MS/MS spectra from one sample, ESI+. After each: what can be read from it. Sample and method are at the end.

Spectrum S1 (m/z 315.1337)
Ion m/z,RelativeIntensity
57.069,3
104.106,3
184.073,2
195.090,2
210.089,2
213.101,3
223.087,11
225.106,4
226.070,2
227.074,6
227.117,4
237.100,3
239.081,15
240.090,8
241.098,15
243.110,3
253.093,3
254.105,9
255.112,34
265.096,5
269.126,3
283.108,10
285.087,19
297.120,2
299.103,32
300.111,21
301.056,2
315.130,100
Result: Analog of 8,9-dimethoxy-2,4-dimethyl-5-oxo-6-hydropyridino[3,4-c]quinolinecarboxylic aci d (COc1cc2[nH]c(=O)c3c(C)nc(C)c(C(=O)O)c3c2cc1OC); mass difference -13.9793, +H2 -O. So [M+H]+ of C17H18N2O4. The formula is firmer than the structure. Retention 17.0 min. Energy setting: 32.
Peak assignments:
  223.087: C14H11N2O+
  227.117: C14H15N2O+
  237.100: C12H15NO4+•
  239.081: C14H11N2O2+
  240.090: C14H12N2O2+•
  241.098: C14H13N2O2+
  254.105: C15H14N2O2+•
  255.112: C15H15N2O2+
  283.108: C16H15N2O3+
  285.087: C15H13N2O4+
  299.103: C16H15N2O4+
  300.111: C16H16N2O4+•

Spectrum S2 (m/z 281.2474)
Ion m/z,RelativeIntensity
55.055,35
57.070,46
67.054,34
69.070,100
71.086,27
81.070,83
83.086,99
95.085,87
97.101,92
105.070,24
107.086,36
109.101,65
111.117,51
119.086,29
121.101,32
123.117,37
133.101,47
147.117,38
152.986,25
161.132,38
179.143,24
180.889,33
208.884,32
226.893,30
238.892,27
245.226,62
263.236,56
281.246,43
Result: Composition C18H33O2+; not identified further. Likely class: Fatty Acyls. Confidence 1.00. Retention 17.0 min. Energy setting: 32.
Peak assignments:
  55.055: C4H7+
  57.070: C4H9+
  67.054: C5H7+
  69.070: C5H9+
  71.086: C5H11+
  81.070: C6H9+
  83.086: C6H11+
  95.085: C7H11+
  97.101: C7H13+
  105.070: C8H9+
  107.086: C8H11+
  109.101: C8H13+
  111.117: C8H15+
  119.086: C9H11+
  121.101: C9H13+
  123.117: C9H15+
  133.101: C10H13+
  147.117: C11H15+
  179.143: C12H19O+
  245.226: C18H29+
  281.246: precursor

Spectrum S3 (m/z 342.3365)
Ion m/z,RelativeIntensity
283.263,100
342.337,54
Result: Ion C21H44NO2+, likely [M]+ of C21H44NO2; structure open. Likely class: Organonitrogen compounds. Confidence 0.95. Retention 17.1 min. Energy setting: 32.
Candidates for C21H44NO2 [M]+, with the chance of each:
  hexadecanoylcholine, CCCCCCCCCCCCCCCC(=O)OCC[N+](C)(C)C 0.54
  not listed 0.46
Peak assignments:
  283.263: C18H35O2+
  342.337: precursor

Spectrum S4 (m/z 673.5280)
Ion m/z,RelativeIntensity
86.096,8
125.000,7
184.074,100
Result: SM 32:2;O2, C37H73N2O6P, [M+H]+; sphingomyelin by its class-specific fragments. Retention 17.3 min. Energy setting: 32.
Peak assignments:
  86.096: C5H12N+
  125.000: C2H6O4P+
  184.074: C5H15NO4P+

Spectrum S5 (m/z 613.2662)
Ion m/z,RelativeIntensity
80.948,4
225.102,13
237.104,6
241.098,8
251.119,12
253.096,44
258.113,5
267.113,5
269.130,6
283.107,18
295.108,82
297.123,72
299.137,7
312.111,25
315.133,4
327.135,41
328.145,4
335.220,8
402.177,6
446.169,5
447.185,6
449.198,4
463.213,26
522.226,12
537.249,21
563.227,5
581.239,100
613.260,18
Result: Ion C34H37N4O7+, likely [M+H]+ of C34H36N4O7; structure open. Likely class: Tetrapyrroles and derivatives. Confidence 0.92. Retention 17.0 min. Energy setting: 32.
Peak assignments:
  225.102: C14H13N2O+
  241.098: C14H13N2O2+
  251.119: C16H15N2O+
  258.113: C15H16NO3+
  267.113: C16H15N2O2+
  283.107: C16H15N2O3+
  295.108: C17H15N2O3+
  297.123: C17H17N2O3+
  312.111: C17H16N2O4+•
  327.135: C18H19N2O4+
  328.145: C21H18N3O+
  447.185: C33H23N2+
  449.198: C28H25N4O2+
  522.226: C28H32N3O7+
  537.249: C32H33N4O4+
  581.239: C33H33N4O6+
  613.260: precursor

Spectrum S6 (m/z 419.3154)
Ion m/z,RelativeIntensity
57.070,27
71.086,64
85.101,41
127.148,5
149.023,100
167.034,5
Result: Level 4: C26H42O4 | [M+H]+. Retention 17.2 min. Energy setting: 32.
Peak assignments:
  57.070: C4H9+
  71.086: C5H11+
  85.101: C6H13+
  127.148: C9H19+
  149.023: C8H5O3+
  167.034: C8H7O4+

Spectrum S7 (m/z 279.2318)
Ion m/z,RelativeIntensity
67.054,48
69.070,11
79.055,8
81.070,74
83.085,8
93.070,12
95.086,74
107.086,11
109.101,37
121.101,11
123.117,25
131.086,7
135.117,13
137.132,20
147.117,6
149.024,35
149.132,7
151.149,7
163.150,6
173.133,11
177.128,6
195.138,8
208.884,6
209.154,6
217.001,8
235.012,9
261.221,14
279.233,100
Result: Composition C18H31O2+; not identified further. Likely class: Fatty Acyls. Confidence 1.00. Retention 17.0 min. Energy setting: 32.
Peak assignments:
  67.054: C5H7+
  69.070: C5H9+
  79.055: C6H7+
  81.070: C6H9+
  83.085: C6H11+
  93.070: C7H9+
  95.086: C7H11+
  107.086: C8H11+
  109.101: C8H13+
  121.101: C9H13+
  123.117: C9H15+
  131.086: C10H11+
  135.117: C10H15+
  137.132: C10H17+
  147.117: C11H15+
  149.132: C11H17+
  151.149: C11H19+
  177.128: C12H17O+
  195.138: C12H19O2+
  209.154: C13H21O2+
  279.233: precursor

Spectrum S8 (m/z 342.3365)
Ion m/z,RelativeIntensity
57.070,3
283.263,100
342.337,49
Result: Ion C21H44NO2+, likely [M]+ of C21H44NO2; structure open. Likely class: Organonitrogen compounds. Confidence 0.95. Retention 17.0 min. Energy setting: 32.
Candidates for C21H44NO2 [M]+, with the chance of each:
  hexadecanoylcholine, CCCCCCCCCCCCCCCC(=O)OCC[N+](C)(C)C 0.54
  not listed 0.46
Peak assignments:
  283.263: C18H35O2+
  342.337: precursor

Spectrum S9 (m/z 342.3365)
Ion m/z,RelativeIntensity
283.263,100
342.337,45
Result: Ion C21H44NO2+, likely [M]+ of C21H44NO2; structure open. Likely class: Organonitrogen compounds. Confidence 0.95. Retention 17.2 min. Energy setting: 32.
Candidates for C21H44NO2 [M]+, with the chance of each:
  hexadecanoylcholine, CCCCCCCCCCCCCCCC(=O)OCC[N+](C)(C)C 0.54
  not listed 0.46
Peak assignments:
  283.263: C18H35O2+
  342.337: precursor

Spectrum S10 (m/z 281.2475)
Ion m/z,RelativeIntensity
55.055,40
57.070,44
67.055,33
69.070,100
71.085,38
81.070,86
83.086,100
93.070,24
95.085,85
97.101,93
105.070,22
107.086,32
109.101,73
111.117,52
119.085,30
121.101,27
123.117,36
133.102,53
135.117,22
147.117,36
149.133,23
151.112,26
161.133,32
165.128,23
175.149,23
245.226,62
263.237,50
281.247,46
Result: Composition C18H33O2+; not identified further. Likely class: Fatty Acyls. Confidence 1.00. Retention 17.0 min. Energy setting: 32.
Peak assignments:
  55.055: C4H7+
  57.070: C4H9+
  67.055: C5H7+
  69.070: C5H9+
  71.085: C5H11+
  81.070: C6H9+
  83.086: C6H11+
  93.070: C7H9+
  95.085: C7H11+
  97.101: C7H13+
  105.070: C8H9+
  107.086: C8H11+
  109.101: C8H13+
  111.117: C8H15+
  119.085: C9H11+
  121.101: C9H13+
  123.117: C9H15+
  133.102: C10H13+
  135.117: C10H15+
  147.117: C11H15+
  149.133: C11H17+
  151.112: C10H15O+
  165.128: C11H17O+
  245.226: C18H29+
  263.237: C18H31O+
  281.247: precursor

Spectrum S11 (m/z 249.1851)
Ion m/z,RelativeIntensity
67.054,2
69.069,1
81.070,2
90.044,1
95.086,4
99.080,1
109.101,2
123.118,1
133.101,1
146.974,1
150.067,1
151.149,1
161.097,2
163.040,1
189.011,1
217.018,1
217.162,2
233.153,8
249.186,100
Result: Composition C16H25O2+; not identified further. Confidence 0.94. Retention 16.9 min. Energy setting: 32.
Peak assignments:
  67.054: C5H7+
  69.069: C5H9+
  81.070: C6H9+
  95.086: C7H11+
  99.080: C6H11O+
  109.101: C8H13+
  133.101: C10H13+
  150.067: C9H10O2+•
  151.149: C11H19+
  161.097: C11H13O+
  233.153: C15H21O2+
  249.186: precursor

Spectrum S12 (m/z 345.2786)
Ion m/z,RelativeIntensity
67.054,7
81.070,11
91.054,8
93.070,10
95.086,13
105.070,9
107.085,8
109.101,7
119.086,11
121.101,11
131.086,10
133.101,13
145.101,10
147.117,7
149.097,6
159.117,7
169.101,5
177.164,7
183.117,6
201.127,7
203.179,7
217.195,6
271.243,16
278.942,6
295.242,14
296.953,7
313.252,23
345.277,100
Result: Composition C23H37O2+; not identified further. Likely class: Fatty Acyls. Confidence 0.99. Retention 17.1 min. Energy setting: 32.
Peak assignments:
  67.054: C5H7+
  81.070: C6H9+
  91.054: C7H7+
  93.070: C7H9+
  95.086: C7H11+
  105.070: C8H9+
  107.085: C8H11+
  109.101: C8H13+
  119.086: C9H11+
  121.101: C9H13+
  131.086: C10H11+
  133.101: C10H13+
  145.101: C11H13+
  147.117: C11H15+
  149.097: C10H13O+
  159.117: C12H15+
  169.101: C13H13+
  177.164: C13H21+
  183.117: C14H15+
  201.127: C14H17O+
  203.179: C15H23+
  217.195: C16H25+
  271.243: C20H31+
  295.242: C22H31+
  313.252: C22H33O+
  345.277: precursor

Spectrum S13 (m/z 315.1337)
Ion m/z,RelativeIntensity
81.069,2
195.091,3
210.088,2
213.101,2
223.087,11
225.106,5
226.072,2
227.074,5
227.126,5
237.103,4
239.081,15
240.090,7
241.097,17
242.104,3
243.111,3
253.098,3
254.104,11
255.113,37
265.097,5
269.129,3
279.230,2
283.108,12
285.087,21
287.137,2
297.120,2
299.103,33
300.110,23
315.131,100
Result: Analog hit: 8,9-dimethoxy-2,4-dimethyl-5-oxo-6-hydropyridino[3,4-c]quinolinecarboxylic aci d | COc1cc2[nH]c(=O)c3c(C)nc(C)c(C(=O)O)c3c2cc1OC | [M+H]+ | delta -13.9793 | +H2 -O. Ion C17H19N2O4+, neutral C17H18N2O4. The formula is firmer than the structure. Retention 16.9 min. Energy setting: 32.
Peak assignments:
  223.087: C14H11N2O+
  237.103: C15H13N2O+
  240.090: C14H12N2O2+•
  241.097: C14H13N2O2+
  253.098: C15H13N2O2+
  254.104: C15H14N2O2+•
  255.113: C15H15N2O2+
  283.108: C16H15N2O3+
  285.087: C15H13N2O4+
  299.103: C16H15N2O4+
  300.110: C16H16N2O4+•
  315.131: precursor

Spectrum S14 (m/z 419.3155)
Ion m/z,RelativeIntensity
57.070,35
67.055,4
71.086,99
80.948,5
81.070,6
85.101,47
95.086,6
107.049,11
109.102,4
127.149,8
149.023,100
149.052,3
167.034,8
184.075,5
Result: C26H43O4+ fits the precursor and fragments; [M+H]+ of C26H42O4. Structure not assigned. Retention 17.1 min. Energy setting: 32.
Peak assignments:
  57.070: C4H9+
  67.055: C5H7+
  71.086: C5H11+
  81.070: C6H9+
  85.101: C6H13+
  95.086: C7H11+
  107.049: C7H7O+
  127.149: C9H19+
  149.023: C8H5O3+
  167.034: C8H7O4+

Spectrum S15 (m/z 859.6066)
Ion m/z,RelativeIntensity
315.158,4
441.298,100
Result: Composition C52H84NaO8+; not identified further. Likely class: Benzene and substituted derivatives. Confidence 0.97. Retention 17.2 min. Energy setting: 32.
Peak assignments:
  441.298: C26H42NaO4+

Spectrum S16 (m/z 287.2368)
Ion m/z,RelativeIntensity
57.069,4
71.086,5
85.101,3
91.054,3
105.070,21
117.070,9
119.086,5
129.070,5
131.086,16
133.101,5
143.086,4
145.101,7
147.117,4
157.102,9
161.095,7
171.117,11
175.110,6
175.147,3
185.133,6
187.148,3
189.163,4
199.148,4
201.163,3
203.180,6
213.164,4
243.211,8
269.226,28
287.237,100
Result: Composition C20H31O+; not identified further. Possibly formed in the source. Confidence 1.00. Retention 16.9 min. Energy setting: 32.
Peak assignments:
  57.069: C4H9+
  71.086: C5H11+
  85.101: C6H13+
  91.054: C7H7+
  105.070: C8H9+
  117.070: C9H9+
  119.086: C9H11+
  129.070: C10H9+
  131.086: C10H11+
  133.101: C10H13+
  143.086: C11H11+
  145.101: C11H13+
  147.117: C11H15+
  157.102: C12H13+
  171.117: C13H15+
  185.133: C14H17+
  187.148: C14H19+
  199.148: C15H19+
  201.163: C15H21+
  203.180: C15H23+
  213.164: C16H21+
  243.211: C18H27+
  269.226: C20H29+
  287.237: precursor

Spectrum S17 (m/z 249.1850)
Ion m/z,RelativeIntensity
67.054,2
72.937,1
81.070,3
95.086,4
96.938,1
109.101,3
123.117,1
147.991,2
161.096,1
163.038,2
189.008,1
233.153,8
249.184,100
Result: Composition C16H25O2+; not identified further. Confidence 0.94. Retention 17.1 min. Energy setting: 32.
Peak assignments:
  67.054: C5H7+
  81.070: C6H9+
  95.086: C7H11+
  109.101: C8H13+
  123.117: C9H15+
  161.096: C11H13O+
  233.153: C15H21O2+
  249.184: precursor

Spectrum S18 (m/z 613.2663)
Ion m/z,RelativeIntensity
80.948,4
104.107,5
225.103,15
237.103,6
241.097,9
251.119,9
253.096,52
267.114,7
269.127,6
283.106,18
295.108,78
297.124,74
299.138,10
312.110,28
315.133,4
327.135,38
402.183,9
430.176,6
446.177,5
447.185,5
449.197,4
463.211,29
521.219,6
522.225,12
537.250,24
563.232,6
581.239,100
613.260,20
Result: Ion C34H37N4O7+, likely [M+H]+ of C34H36N4O7; structure open. Likely class: Tetrapyrroles and derivatives. Confidence 0.92. Retention 17.0 min. Energy setting: 32.
Peak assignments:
  104.107: C5H14NO+
  225.103: C14H13N2O+
  237.103: C15H13N2O+
  241.097: C14H13N2O2+
  251.119: C16H15N2O+
  253.096: C12H15NO5+•
  283.106: C13H17NO6+•
  295.108: C17H15N2O3+
  297.124: C17H17N2O3+
  312.110: C17H16N2O4+•
  327.135: C18H19N2O4+
  402.183: C24H24N3O3+
  430.176: C25H24N3O4+
  446.177: C30H24NO3+
  447.185: C33H23N2+
  463.211: C28H31O6+
  521.219: C31H29N4O4+
  522.225: C28H32N3O7+
  537.250: C32H33N4O4+
  581.239: C33H33N4O6+
  613.260: precursor

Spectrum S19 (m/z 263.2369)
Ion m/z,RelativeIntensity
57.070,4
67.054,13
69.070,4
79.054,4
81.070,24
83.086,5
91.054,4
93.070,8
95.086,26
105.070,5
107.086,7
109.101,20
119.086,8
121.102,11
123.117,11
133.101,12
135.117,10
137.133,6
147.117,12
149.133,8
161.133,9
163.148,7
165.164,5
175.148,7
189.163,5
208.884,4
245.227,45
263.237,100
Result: Composition C18H31O+; not identified further. Likely class: Fatty Acyls. Possibly formed in the source. Confidence 1.00. Retention 17.0 min. Energy setting: 32.
Peak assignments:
  57.070: C4H9+
  67.054: C5H7+
  69.070: C5H9+
  79.054: C6H7+
  81.070: C6H9+
  83.086: C6H11+
  91.054: C7H7+
  93.070: C7H9+
  95.086: C7H11+
  105.070: C8H9+
  107.086: C8H11+
  109.101: C8H13+
  119.086: C9H11+
  121.102: C9H13+
  123.117: C9H15+
  133.101: C10H13+
  135.117: C10H15+
  137.133: C10H17+
  147.117: C11H15+
  149.133: C11H17+
  161.133: C12H17+
  163.148: C12H19+
  165.164: C12H21+
  175.148: C13H19+
  189.163: C14H21+
  245.227: C18H29+
  263.237: precursor

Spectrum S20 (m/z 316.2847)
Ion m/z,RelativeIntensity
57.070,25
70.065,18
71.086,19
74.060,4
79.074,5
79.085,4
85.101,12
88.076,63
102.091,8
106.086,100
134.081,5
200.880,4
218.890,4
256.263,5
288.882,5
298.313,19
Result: Composition C18H38NO3+; not identified further. Confidence 1.00. Retention 17.3 min. Energy setting: 32.
Candidates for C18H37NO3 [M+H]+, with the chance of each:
  N,N-bis(2-hydroxyethyl)tetradecanamide, CCCCCCCCCCCCCC(=O)N(CCO)CCO 0.25
  not listed 0.75
Peak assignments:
  57.070: C4H9+
  70.065: C4H8N+
  71.086: C5H11+
  74.060: C3H8NO+
  85.101: C6H13+
  88.076: C4H10NO+
  102.091: C5H12NO+
  106.086: C4H12NO2+
  134.081: C5H12NO3+
  256.263: C16H34NO+

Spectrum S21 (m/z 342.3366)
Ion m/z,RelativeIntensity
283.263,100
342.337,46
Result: Ion C21H44NO2+, likely [M]+ of C21H44NO2; structure open. Likely class: Organonitrogen compounds. Confidence 0.95. Retention 17.1 min. Energy setting: 32.
Candidates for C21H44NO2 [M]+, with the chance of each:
  hexadecanoylcholine, CCCCCCCCCCCCCCCC(=O)OCC[N+](C)(C)C 0.54
  not listed 0.46
Peak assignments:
  283.263: C18H35O2+
  342.337: precursor

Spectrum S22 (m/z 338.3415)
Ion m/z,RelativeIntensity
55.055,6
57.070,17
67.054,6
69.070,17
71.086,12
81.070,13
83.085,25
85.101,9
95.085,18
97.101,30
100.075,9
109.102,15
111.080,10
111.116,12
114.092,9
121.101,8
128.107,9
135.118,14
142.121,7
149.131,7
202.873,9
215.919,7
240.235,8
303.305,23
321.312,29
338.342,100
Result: Composition C22H44NO+; not identified further. Likely class: Fatty Acyls. Possibly formed in the source. Confidence 1.00. Retention 17.1 min. Energy setting: 32.
Peak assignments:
  55.055: C4H7+
  57.070: C4H9+
  67.054: C5H7+
  69.070: C5H9+
  71.086: C5H11+
  81.070: C6H9+
  83.085: C6H11+
  85.101: C6H13+
  95.085: C7H11+
  97.101: C7H13+
  100.075: C5H10NO+
  109.102: C8H13+
  111.080: C7H11O+
  111.116: C8H15+
  114.092: C6H12NO+
  121.101: C9H13+
  128.107: C7H14NO+
  135.118: C10H15+
  303.305: C22H39+
  338.342: precursor

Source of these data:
Organism or sample type: Homo sapiens
MS platform: Thermo Q Exactive HF-X Orbitrap
Material: NIST SRM 1950 blood plasma
Run type: standard
Sample: chromatography: Reversed phase; Acquity UPLC HSS T3 C18 (100 x 2.1mm, 1.8um)
Study: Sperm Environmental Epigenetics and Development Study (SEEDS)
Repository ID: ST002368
